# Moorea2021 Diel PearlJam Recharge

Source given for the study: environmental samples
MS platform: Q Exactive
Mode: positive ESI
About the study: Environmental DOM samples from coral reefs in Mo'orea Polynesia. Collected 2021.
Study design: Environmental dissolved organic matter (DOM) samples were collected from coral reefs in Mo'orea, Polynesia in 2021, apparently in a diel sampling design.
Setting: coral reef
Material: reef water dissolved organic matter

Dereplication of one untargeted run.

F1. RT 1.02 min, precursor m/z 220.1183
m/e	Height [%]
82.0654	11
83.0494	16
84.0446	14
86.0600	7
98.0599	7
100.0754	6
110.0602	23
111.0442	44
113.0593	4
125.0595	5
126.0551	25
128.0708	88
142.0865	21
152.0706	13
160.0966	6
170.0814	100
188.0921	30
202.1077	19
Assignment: Likely formula C9H17NO5 ([M+H]+, ion C9H18NO5+). Likely class: Organooxygen compounds.
Annotated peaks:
202.1077 = C9H16NO4+ (H2O lost)
188.0921 = C8H14NO4+ (CH4O lost)
170.0814 = C8H12NO3+ (CH6O2 lost)
160.0966 = C7H14NO3+ (C2H4O2 lost)
152.0706 = C8H10NO2+ (CH8O3 lost)
142.0865 = C7H12NO2+ (C2H6O3 lost)
128.0708 = C6H10NO2+ (C3H8O3 lost)
126.0551 = C6H8NO2+ (C3H10O3 lost)
125.0595 = C7H9O2+ (C2H9NO3 lost)
113.0593 = C6H9O2+
111.0442 = C6H7O2+
110.0602 = C6H8NO+
100.0754 = C5H10NO+
98.0599 = C5H8NO+
86.0600 = C4H8NO+
84.0446 = C4H6NO+
83.0494 = C5H7O+
82.0654 = C5H8N+

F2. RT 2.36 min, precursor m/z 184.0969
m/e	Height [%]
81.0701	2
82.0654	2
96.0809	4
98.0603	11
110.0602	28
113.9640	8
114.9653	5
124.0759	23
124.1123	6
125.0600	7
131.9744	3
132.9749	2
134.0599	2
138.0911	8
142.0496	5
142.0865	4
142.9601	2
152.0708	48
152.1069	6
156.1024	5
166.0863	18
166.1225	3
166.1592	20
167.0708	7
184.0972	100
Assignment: Composition C9H14NO3+; not identified further.
Annotated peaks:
184.0972 = precursor
167.0708 = C9H11O3+ (NH3 lost)
166.0863 = C9H12NO2+ (H2O lost)
156.1024 = C8H14NO2+ (CO lost)
152.0708 = C8H10NO2+ (CH4O lost)
142.0865 = C7H12NO2+ (C2H2O lost)
142.0496 = C6H8NO3+ (C3H6 lost)
138.0911 = C8H12NO+ (CH2O2 lost)
134.0599 = C8H8NO+ (CH6O2 lost)
125.0600 = C7H9O2+ (C2H5NO lost)
124.0759 = C7H10NO+ (C2H4O2 lost)
110.0602 = C6H8NO+ (C3H6O2 lost)
98.0603 = C5H8NO+ (C4H6O2 lost)
96.0809 = C6H10N+ (C3H4O3 lost)
82.0654 = C5H8N+
81.0701 = C6H9+

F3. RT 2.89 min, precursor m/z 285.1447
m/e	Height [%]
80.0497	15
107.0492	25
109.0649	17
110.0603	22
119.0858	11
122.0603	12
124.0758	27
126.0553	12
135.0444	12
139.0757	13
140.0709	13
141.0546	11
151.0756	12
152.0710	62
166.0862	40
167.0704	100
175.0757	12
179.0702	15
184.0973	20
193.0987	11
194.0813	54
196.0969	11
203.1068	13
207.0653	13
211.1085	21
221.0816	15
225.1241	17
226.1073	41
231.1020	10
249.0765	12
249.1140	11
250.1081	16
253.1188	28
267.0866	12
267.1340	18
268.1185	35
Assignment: Composition C13H21N2O5+; not identified further.
Annotated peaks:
268.1185 = C13H18NO5+ (NH3 lost)
267.1340 = C13H19N2O4+ (H2O lost)
253.1188 = C12H17N2O4+ (CH4O lost)
250.1081 = C13H16NO4+ (H2O + NH3 lost)
226.1073 = C11H16NO4+ (C2H5NO lost)
225.1241 = C11H17N2O3+ (C2H4O2 lost)
221.0816 = C12H13O4+ (CH8N2O lost)
211.1085 = C10H15N2O3+ (C3H6O2 lost)
207.0653 = C11H11O4+ (C2H10N2O lost)
196.0969 = C10H14NO3+ (C3H7NO2 lost)
194.0813 = C10H12NO3+ (C3H9NO2 lost)
184.0973 = C9H14NO3+
179.0702 = C10H11O3+
175.0757 = C11H11O2+
167.0704 = C9H11O3+
166.0862 = C9H12NO2+
152.0710 = C8H10NO2+
151.0756 = C9H11O2+
141.0546 = C7H9O3+
140.0709 = C7H10NO2+
139.0757 = C8H11O2+
135.0444 = C8H7O2+
126.0553 = C6H8NO2+
124.0758 = C7H10NO+
122.0603 = C7H8NO+
119.0858 = C9H11+
110.0603 = C6H8NO+
109.0649 = C7H9O+
107.0492 = C7H7O+
80.0497 = C5H6N+

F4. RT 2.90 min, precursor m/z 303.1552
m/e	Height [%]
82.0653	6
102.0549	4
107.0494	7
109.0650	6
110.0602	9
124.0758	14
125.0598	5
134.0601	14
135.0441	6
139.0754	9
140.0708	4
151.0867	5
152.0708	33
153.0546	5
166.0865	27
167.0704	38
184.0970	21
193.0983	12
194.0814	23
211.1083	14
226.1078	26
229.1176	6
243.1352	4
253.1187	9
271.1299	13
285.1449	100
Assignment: Likely formula C13H22N2O6 ([M+H]+, ion C13H23N2O6+).
Annotated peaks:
285.1449 = C13H21N2O5+ (H2O lost)
271.1299 = C12H19N2O5+ (CH4O lost)
253.1187 = C12H17N2O4+ (CH6O2 lost)
243.1352 = C11H19N2O4+ (C2H4O2 lost)
229.1176 = C10H17N2O4+ (C3H6O2 lost)
226.1078 = C11H16NO4+ (C2H7NO2 lost)
211.1083 = C10H15N2O3+ (C3H8O3 lost)
194.0814 = C10H12NO3+
193.0983 = C10H13N2O2+
184.0970 = C9H14NO3+
167.0704 = C9H11O3+
166.0865 = C9H12NO2+
153.0546 = C8H9O3+
152.0708 = C8H10NO2+
151.0867 = C8H11N2O+
140.0708 = C7H10NO2+
139.0754 = C8H11O2+
135.0441 = C8H7O2+
134.0601 = C8H8NO+
125.0598 = C7H9O2+
124.0758 = C7H10NO+
110.0602 = C6H8NO+
109.0650 = C7H9O+
107.0494 = C7H7O+
102.0549 = C4H8NO2+
82.0653 = C5H8N+

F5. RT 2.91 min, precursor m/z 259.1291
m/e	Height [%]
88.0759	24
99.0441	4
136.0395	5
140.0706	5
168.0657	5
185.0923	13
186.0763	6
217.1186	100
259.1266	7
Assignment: Likely formula C11H18N2O5 ([M+H]+, ion C11H19N2O5+).
Annotated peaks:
259.1266 = precursor
217.1186 = C9H17N2O4+ (C2H2O lost)
186.0763 = C8H12NO4+ (C3H7NO lost)
185.0923 = C8H13N2O3+ (C3H6O2 lost)
168.0657 = C8H10NO3+ (C3H9NO2 lost)
140.0706 = C7H10NO2+
136.0395 = C7H6NO2+
99.0441 = C5H7O2+
88.0759 = C4H10NO+

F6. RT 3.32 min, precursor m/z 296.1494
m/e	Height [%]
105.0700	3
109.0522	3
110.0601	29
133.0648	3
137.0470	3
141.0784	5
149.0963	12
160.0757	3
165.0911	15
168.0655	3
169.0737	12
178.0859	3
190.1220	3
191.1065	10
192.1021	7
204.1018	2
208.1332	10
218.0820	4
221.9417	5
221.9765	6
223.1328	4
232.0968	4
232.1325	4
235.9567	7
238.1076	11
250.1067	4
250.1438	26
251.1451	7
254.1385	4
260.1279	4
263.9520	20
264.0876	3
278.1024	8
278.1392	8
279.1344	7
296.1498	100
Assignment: Composition C15H22NO5+; not identified further.
Annotated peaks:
296.1498 = precursor
278.1392 = C15H20NO4+ (H2O lost)
260.1279 = C15H18NO3+ (2 H2O lost)
254.1385 = C13H20NO4+ (C2H2O lost)
250.1438 = C14H20NO3+ (CH2O2 lost)
250.1067 = C13H16NO4+ (C2H6O lost)
238.1076 = C12H16NO4+ (C3H6O lost)
232.1325 = C14H18NO2+ (CH2O2 + H2O lost)
232.0968 = C13H14NO3+ (C2H8O2 lost)
223.1328 = C13H19O3+ (C2H3NO2 lost)
218.0820 = C12H12NO3+ (C3H10O2 lost)
208.1332 = C12H18NO2+ (C3H4O3 lost)
204.1018 = C12H14NO2+ (C3H8O3 lost)
192.1021 = C11H14NO2+
191.1065 = C12H15O2+
190.1220 = C12H16NO+
178.0859 = C10H12NO2+
169.0737 = C8H11NO3+•
168.0655 = C8H10NO3+
165.0911 = C10H13O2+
160.0757 = C10H10NO+
149.0963 = C10H13O+
137.0470 = C7H7NO2+•
133.0648 = C9H9O+
110.0601 = C6H8NO+
109.0522 = C6H7NO+•
105.0700 = C8H9+

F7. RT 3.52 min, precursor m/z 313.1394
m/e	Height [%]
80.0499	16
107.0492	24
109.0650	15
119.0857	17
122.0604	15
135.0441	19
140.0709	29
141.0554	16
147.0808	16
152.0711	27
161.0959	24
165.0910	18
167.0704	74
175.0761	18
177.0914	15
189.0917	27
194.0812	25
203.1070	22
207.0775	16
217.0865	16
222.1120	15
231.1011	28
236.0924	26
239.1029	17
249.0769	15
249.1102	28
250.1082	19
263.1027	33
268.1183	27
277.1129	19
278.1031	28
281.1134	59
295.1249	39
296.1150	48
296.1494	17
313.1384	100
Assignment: Composition C14H21N2O6+; not identified further.
Annotated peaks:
313.1384 = precursor
281.1134 = C13H17N2O5+ (CH4O lost)
278.1031 = C14H16NO5+ (H2O + NH3 lost)
268.1183 = C13H18NO5+ (CH3NO lost)
263.1027 = C13H15N2O4+ (CH6O2 lost)
250.1082 = C13H16NO4+ (CH5NO2 lost)
249.0769 = C13H13O5+ (CH8N2O lost)
239.1029 = C11H15N2O4+ (C3H6O2 lost)
236.0924 = C12H14NO4+ (C2H7NO2 lost)
222.1120 = C12H16NO3+ (C2H5NO3 lost)
217.0865 = C13H13O3+ (CH8N2O3 lost)
207.0775 = C10H11N2O3+
203.1070 = C13H15O2+
194.0812 = C10H12NO3+
189.0917 = C12H13O2+
177.0914 = C11H13O2+
175.0761 = C11H11O2+
167.0704 = C9H11O3+
165.0910 = C10H13O2+
161.0959 = C11H13O+
152.0711 = C8H10NO2+
147.0808 = C10H11O+
141.0554 = C7H9O3+
140.0709 = C7H10NO2+
135.0441 = C8H7O2+
122.0604 = C7H8NO+
119.0857 = C9H11+
109.0650 = C7H9O+
107.0492 = C7H7O+
80.0499 = C5H6N+

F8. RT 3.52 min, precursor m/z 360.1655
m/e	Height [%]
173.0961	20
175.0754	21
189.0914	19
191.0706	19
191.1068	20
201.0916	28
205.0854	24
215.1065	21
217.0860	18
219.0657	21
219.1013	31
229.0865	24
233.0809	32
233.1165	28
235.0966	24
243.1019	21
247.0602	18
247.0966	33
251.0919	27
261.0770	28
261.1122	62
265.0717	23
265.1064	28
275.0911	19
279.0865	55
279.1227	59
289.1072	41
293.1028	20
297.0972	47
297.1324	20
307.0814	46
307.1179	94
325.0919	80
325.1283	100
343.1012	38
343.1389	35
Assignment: Likely formula C16H22O8 ([M+NH4]+, ion C16H26NO8+).
Annotated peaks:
343.1389 = C16H23O8+ (NH3 lost)
325.1283 = C16H21O7+ (H2O + NH3 lost)
307.1179 = C16H19O6+ (2 H2O + NH3 lost)
297.0972 = C14H17O7+ (C2H9NO lost)
293.1028 = C15H17O6+ (CH9NO2 lost)
289.1072 = C16H17O5+ (H9NO3 lost)
279.1227 = C15H19O5+ (CH7NO3 lost)
279.0865 = C14H15O6+ (C2H11NO2 lost)
275.0911 = C15H15O5+ (CH11NO3 lost)
265.1064 = C14H17O5+ (C2H9NO3 lost)
265.0717 = C13H13O6+ (C3H13NO2 lost)
261.1122 = C15H17O4+ (CH9NO4 lost)
251.0919 = C13H15O5+
247.0966 = C14H15O4+
247.0602 = C13H11O5+
243.1019 = C15H15O3+
235.0966 = C13H15O4+
233.1165 = C14H17O3+
233.0809 = C13H13O4+
229.0865 = C14H13O3+
219.1013 = C13H15O3+
217.0860 = C13H13O3+
215.1065 = C14H15O2+
201.0916 = C13H13O2+
191.1068 = C12H15O2+
191.0706 = C11H11O3+
189.0914 = C12H13O2+
175.0754 = C11H11O2+
173.0961 = C12H13O+

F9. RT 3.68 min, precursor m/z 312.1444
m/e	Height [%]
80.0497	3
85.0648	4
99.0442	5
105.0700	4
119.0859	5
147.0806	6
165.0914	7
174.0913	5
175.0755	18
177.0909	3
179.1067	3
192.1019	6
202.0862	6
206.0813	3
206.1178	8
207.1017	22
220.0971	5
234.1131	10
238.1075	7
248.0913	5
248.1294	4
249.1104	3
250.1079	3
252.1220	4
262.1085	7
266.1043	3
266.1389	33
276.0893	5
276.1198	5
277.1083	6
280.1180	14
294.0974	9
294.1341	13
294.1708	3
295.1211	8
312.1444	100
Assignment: Likely formula C15H21NO6 ([M+H]+, ion C15H22NO6+).
Annotated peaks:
312.1444 = precursor
294.1341 = C15H20NO5+ (H2O lost)
280.1180 = C14H18NO5+ (CH4O lost)
277.1083 = C15H17O5+ (H2O + NH3 lost)
266.1389 = C14H20NO4+ (CH2O2 lost)
262.1085 = C14H16NO4+ (CH6O2 lost)
250.1079 = C13H16NO4+ (C2H6O2 lost)
248.0913 = C13H14NO4+ (C2H8O2 lost)
238.1075 = C12H16NO4+ (C3H6O2 lost)
234.1131 = C13H16NO3+ (C2H6O3 lost)
220.0971 = C12H14NO3+ (C3H8O3 lost)
207.1017 = C12H15O3+
206.1178 = C12H16NO2+
206.0813 = C11H12NO3+
202.0862 = C12H12NO2+
192.1019 = C11H14NO2+
179.1067 = C11H15O2+
177.0909 = C11H13O2+
175.0755 = C11H11O2+
174.0913 = C11H12NO+
165.0914 = C10H13O2+
147.0806 = C10H11O+
119.0859 = C9H11+
105.0700 = C8H9+
99.0442 = C5H7O2+
85.0648 = C5H9O+
80.0497 = C5H6N+
Structure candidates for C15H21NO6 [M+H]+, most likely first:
Domoic acid, CC(=CC=CC(C)C(=O)O)C1CNC(C(=O)O)C1CC(=O)O 21%
other 79%

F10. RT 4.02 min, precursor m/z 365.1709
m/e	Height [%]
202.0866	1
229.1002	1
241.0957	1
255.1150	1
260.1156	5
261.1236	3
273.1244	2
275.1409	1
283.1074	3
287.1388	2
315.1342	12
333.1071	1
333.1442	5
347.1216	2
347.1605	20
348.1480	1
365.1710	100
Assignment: Likely formula C18H24N2O6 ([M+H]+, ion C18H25N2O6+).
Annotated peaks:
365.1710 = precursor
347.1605 = C18H23N2O5+ (H2O lost)
333.1442 = C17H21N2O5+ (CH4O lost)
315.1342 = C17H19N2O4+ (CH6O2 lost)
287.1388 = C16H19N2O3+ (C2H6O3 lost)
283.1074 = C16H15N2O3+ (C2H10O3 lost)
273.1244 = C15H17N2O3+ (C3H8O3 lost)
261.1236 = C14H17N2O3+
260.1156 = C14H16N2O3+•
202.0866 = C12H12NO2+

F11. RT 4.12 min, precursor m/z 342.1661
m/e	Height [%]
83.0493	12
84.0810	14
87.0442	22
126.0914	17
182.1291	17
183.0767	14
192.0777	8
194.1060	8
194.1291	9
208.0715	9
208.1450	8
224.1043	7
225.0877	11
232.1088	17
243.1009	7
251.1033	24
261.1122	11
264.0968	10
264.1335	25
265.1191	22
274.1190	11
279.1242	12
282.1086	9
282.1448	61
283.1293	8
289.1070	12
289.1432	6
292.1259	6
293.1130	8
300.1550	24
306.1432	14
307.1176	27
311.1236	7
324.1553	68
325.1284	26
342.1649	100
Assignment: Likely formula C15H23N3O6 ([M+H]+, ion C15H24N3O6+). Likely class: Carboxylic acids and derivatives.
Annotated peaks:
342.1649 = precursor
324.1553 = C15H22N3O5+ (H2O lost)
311.1236 = C14H19N2O6+ (CH5N lost)
300.1550 = C13H22N3O5+ (C2H2O lost)
293.1130 = C14H17N2O5+ (CH7NO lost)
283.1293 = C13H19N2O5+ (C2H5NO lost)
282.1448 = C13H20N3O4+ (C2H4O2 lost)
282.1086 = C12H16N3O5+ (C3H8O lost)
274.1190 = C14H16N3O3+ (CH8O3 lost)
265.1191 = C13H17N2O4+ (C2H7NO2 lost)
251.1033 = C12H15N2O4+ (C3H9NO2 lost)
243.1009 = C13H13N3O2+•
232.1088 = C12H14N3O2+
225.0877 = C10H13N2O4+
208.1450 = C11H18N3O+
208.0715 = C9H10N3O3+
194.1291 = C10H16N3O+
194.1060 = C10H14N2O2+•
192.0777 = C9H10N3O2+
183.0767 = C8H11N2O3+
182.1291 = C9H16N3O+
126.0914 = C7H12NO+
87.0442 = C4H7O2+
84.0810 = C5H10N+
83.0493 = C5H7O+

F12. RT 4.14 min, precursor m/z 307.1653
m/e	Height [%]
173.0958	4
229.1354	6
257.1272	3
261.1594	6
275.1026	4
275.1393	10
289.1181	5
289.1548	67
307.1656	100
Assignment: Likely formula C16H22N2O4 ([M+H]+, ion C16H23N2O4+).
Annotated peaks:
307.1656 = precursor
289.1548 = C16H21N2O3+ (H2O lost)
275.1393 = C15H19N2O3+ (CH4O lost)
261.1594 = C15H21N2O2+ (CH2O2 lost)
173.0958 = C12H13O+

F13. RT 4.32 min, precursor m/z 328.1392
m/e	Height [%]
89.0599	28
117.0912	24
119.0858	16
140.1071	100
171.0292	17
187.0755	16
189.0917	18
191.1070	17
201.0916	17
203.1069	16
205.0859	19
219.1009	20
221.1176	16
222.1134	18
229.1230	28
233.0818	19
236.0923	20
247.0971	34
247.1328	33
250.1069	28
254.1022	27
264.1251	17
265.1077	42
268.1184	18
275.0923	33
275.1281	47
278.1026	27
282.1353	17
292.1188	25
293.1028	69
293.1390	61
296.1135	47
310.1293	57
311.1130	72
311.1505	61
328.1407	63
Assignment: Composition C15H22NO7+; not identified further.
Annotated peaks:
328.1407 = precursor
311.1130 = C15H19O7+ (NH3 lost)
310.1293 = C15H20NO6+ (H2O lost)
296.1135 = C14H18NO6+ (CH4O lost)
293.1028 = C15H17O6+ (H2O + NH3 lost)
292.1188 = C15H18NO5+ (2 H2O lost)
278.1026 = C14H16NO5+ (CH6O2 lost)
275.0923 = C15H15O5+ (2 H2O + NH3 lost)
268.1184 = C13H18NO5+ (C2H4O2 lost)
265.1077 = C14H17O5+ (CH5NO2 lost)
254.1022 = C12H16NO5+ (C3H6O2 lost)
250.1069 = C13H16NO4+ (C2H6O3 lost)
247.0971 = C14H15O4+ (CH7NO3 lost)
236.0923 = C12H14NO4+ (C3H8O3 lost)
233.0818 = C13H13O4+ (C2H9NO3 lost)
222.1134 = C12H16NO3+
221.1176 = C13H17O3+
219.1009 = C13H15O3+
205.0859 = C12H13O3+
203.1069 = C13H15O2+
201.0916 = C13H13O2+
191.1070 = C12H15O2+
189.0917 = C12H13O2+
187.0755 = C12H11O2+
171.0292 = C7H7O5+
140.1071 = C8H14NO+
119.0858 = C9H11+
117.0912 = C6H13O2+
89.0599 = C4H9O2+

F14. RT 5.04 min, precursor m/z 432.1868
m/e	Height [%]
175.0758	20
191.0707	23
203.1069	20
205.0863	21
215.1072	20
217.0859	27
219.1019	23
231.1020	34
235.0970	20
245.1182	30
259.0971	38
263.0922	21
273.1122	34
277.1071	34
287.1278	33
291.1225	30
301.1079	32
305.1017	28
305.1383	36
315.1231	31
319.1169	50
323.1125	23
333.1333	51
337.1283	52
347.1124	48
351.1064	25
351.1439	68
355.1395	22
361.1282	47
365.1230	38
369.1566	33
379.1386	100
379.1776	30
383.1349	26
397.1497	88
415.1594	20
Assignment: Likely formula C19H26O10 ([M+NH4]+, ion C19H30NO10+).
Annotated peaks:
415.1594 = C19H27O10+ (NH3 lost)
397.1497 = C19H25O9+ (H2O + NH3 lost)
383.1349 = C18H23O9+ (CH7NO lost)
379.1386 = C19H23O8+ (2 H2O + NH3 lost)
365.1230 = C18H21O8+ (CH9NO2 lost)
361.1282 = C19H21O7+ (H9NO3 lost)
355.1395 = C17H23O8+ (C2H7NO2 lost)
351.1439 = C18H23O7+ (CH7NO3 lost)
347.1124 = C18H19O7+ (CH11NO3 lost)
337.1283 = C17H21O7+ (C2H9NO3 lost)
333.1333 = C18H21O6+ (CH9NO4 lost)
323.1125 = C16H19O7+
315.1231 = C18H19O5+
305.1383 = C17H21O5+
305.1017 = C16H17O6+
301.1079 = C17H17O5+
291.1225 = C16H19O5+
287.1278 = C17H19O4+
273.1122 = C16H17O4+
235.0970 = C13H15O4+
231.1020 = C14H15O3+
219.1019 = C13H15O3+
217.0859 = C13H13O3+
215.1072 = C14H15O2+
205.0863 = C12H13O3+
203.1069 = C13H15O2+
191.0707 = C11H11O3+
175.0758 = C11H11O2+

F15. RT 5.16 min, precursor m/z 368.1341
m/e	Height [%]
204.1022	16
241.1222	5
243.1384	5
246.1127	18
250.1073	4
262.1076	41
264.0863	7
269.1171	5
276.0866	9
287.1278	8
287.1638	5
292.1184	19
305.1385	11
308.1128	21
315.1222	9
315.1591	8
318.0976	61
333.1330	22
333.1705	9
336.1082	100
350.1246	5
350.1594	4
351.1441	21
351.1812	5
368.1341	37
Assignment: Tentative composition C17H22NO8+.
Annotated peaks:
368.1341 = precursor
350.1246 = C17H20NO7+ (H2O lost)
336.1082 = C16H18NO7+ (CH4O lost)
318.0976 = C16H16NO6+ (CH6O2 lost)
308.1128 = C15H18NO6+ (C2H4O2 lost)
292.1184 = C15H18NO5+ (C2H4O3 lost)
276.0866 = C14H14NO5+ (C3H8O3 lost)
264.0863 = C13H14NO5+
262.1076 = C14H16NO4+
250.1073 = C13H16NO4+
246.1127 = C14H16NO3+
243.1384 = C16H19O2+
241.1222 = C16H17O2+
204.1022 = C12H14NO2+

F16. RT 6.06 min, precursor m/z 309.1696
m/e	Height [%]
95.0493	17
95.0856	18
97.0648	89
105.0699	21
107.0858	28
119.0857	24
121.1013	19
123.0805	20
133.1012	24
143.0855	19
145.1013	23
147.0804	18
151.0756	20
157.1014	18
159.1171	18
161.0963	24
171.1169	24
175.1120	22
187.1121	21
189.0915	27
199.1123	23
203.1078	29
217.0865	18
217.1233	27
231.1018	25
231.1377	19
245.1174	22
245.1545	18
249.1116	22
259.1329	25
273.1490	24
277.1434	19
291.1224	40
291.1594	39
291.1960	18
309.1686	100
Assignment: Composition C17H25O5+; not identified further.
Annotated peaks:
309.1686 = precursor
291.1594 = C17H23O4+ (H2O lost)
277.1434 = C16H21O4+ (CH4O lost)
273.1490 = C17H21O3+ (2 H2O lost)
259.1329 = C16H19O3+ (CH6O2 lost)
249.1116 = C14H17O4+ (C3H8O lost)
245.1545 = C16H21O2+ (CH2O2 + H2O lost)
245.1174 = C15H17O3+ (C2H8O2 lost)
231.1377 = C15H19O2+ (C2H6O3 lost)
231.1018 = C14H15O3+ (C3H10O2 lost)
217.1233 = C14H17O2+ (C3H8O3 lost)
203.1078 = C13H15O2+
199.1123 = C14H15O+
189.0915 = C12H13O2+
187.1121 = C13H15O+
175.1120 = C12H15O+
171.1169 = C13H15+
161.0963 = C11H13O+
159.1171 = C12H15+
157.1014 = C12H13+
151.0756 = C9H11O2+
147.0804 = C10H11O+
145.1013 = C11H13+
143.0855 = C11H11+
133.1012 = C10H13+
123.0805 = C8H11O+
121.1013 = C9H13+
119.0857 = C9H11+
107.0858 = C8H11+
105.0699 = C8H9+
97.0648 = C6H9O+
95.0856 = C7H11+
95.0493 = C6H7O+

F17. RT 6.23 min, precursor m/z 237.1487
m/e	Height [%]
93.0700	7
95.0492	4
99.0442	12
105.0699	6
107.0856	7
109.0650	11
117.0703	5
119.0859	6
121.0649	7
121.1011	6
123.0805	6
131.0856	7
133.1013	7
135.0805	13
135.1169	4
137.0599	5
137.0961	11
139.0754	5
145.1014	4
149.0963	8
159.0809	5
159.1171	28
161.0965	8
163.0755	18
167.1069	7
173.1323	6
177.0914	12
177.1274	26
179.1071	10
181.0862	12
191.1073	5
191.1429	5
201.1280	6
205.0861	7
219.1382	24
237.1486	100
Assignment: Level 3: related to the [M+H]+ ion of parthenolide, C=C1C(=O)OC2C1CCC(C)=CCCC1(C)OC21, with -C (-12.0000 Da). Likely C14H20O3, observed as [M+H]+. Treat the relationship as a lead only.
Annotated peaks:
237.1486 = precursor
219.1382 = C14H19O2+ (H2O lost)
201.1280 = C14H17O+ (2 H2O lost)
191.1429 = C13H19O+ (CH2O2 lost)
191.1073 = C12H15O2+ (C2H6O lost)
179.1071 = C11H15O2+ (C3H6O lost)
177.1274 = C12H17O+ (C2H4O2 lost)
177.0914 = C11H13O2+ (C3H8O lost)
173.1323 = C13H17+ (CH2O2 + H2O lost)
163.0755 = C10H11O2+ (C4H10O lost)
161.0965 = C11H13O+ (C3H8O2 lost)
159.1171 = C12H15+ (C2H6O3 lost)
159.0809 = C11H11O+ (C3H10O2 lost)
149.0963 = C10H13O+ (C4H8O2 lost)
145.1014 = C11H13+ (C3H8O3 lost)
139.0754 = C8H11O2+ (C6H10O lost)
137.0599 = C8H9O2+
135.1169 = C10H15+
135.0805 = C9H11O+
133.1013 = C10H13+
131.0856 = C10H11+
123.0805 = C8H11O+
121.1011 = C9H13+
121.0649 = C8H9O+
119.0859 = C9H11+
117.0703 = C9H9+
109.0650 = C7H9O+
107.0856 = C8H11+
105.0699 = C8H9+
93.0700 = C7H9+

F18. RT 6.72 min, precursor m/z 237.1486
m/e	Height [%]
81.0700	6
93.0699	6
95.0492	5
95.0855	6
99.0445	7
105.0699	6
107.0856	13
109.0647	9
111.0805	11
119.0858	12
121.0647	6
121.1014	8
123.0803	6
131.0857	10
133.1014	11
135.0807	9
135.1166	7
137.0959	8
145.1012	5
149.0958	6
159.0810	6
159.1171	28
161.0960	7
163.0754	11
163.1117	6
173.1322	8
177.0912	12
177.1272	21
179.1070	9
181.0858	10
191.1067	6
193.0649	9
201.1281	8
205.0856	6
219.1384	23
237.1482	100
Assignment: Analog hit: Walleminone | C=C1CC(O)C(O)C(C)C(=O)CC2C1CC2(C)C | [M+H-H2O]+ | delta +1.9793 | +O -CH2. Ion formula C14H21O3+. The link is tentative.
Annotated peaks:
237.1482 = precursor
219.1384 = C14H19O2+ (H2O lost)
201.1281 = C14H17O+ (2 H2O lost)
181.0858 = C10H13O3+ (C4H8 lost)
179.1070 = C11H15O2+ (C3H6O lost)
177.1272 = C12H17O+ (C2H4O2 lost)
177.0912 = C11H13O2+ (C3H8O lost)
173.1322 = C13H17+ (CH2O2 + H2O lost)
163.1117 = C11H15O+ (C3H6O2 lost)
163.0754 = C10H11O2+ (C4H10O lost)
161.0960 = C11H13O+ (C3H8O2 lost)
159.1171 = C12H15+ (C2H6O3 lost)
159.0810 = C11H11O+ (C3H10O2 lost)
149.0958 = C10H13O+ (C4H8O2 lost)
145.1012 = C11H13+ (C3H8O3 lost)
137.0959 = C9H13O+
135.1166 = C10H15+
135.0807 = C9H11O+
133.1014 = C10H13+
131.0857 = C10H11+
123.0803 = C8H11O+
121.1014 = C9H13+
121.0647 = C8H9O+
119.0858 = C9H11+
111.0805 = C7H11O+
109.0647 = C7H9O+
107.0856 = C8H11+
105.0699 = C8H9+
95.0855 = C7H11+
95.0492 = C6H7O+
93.0699 = C7H9+
81.0700 = C6H9+
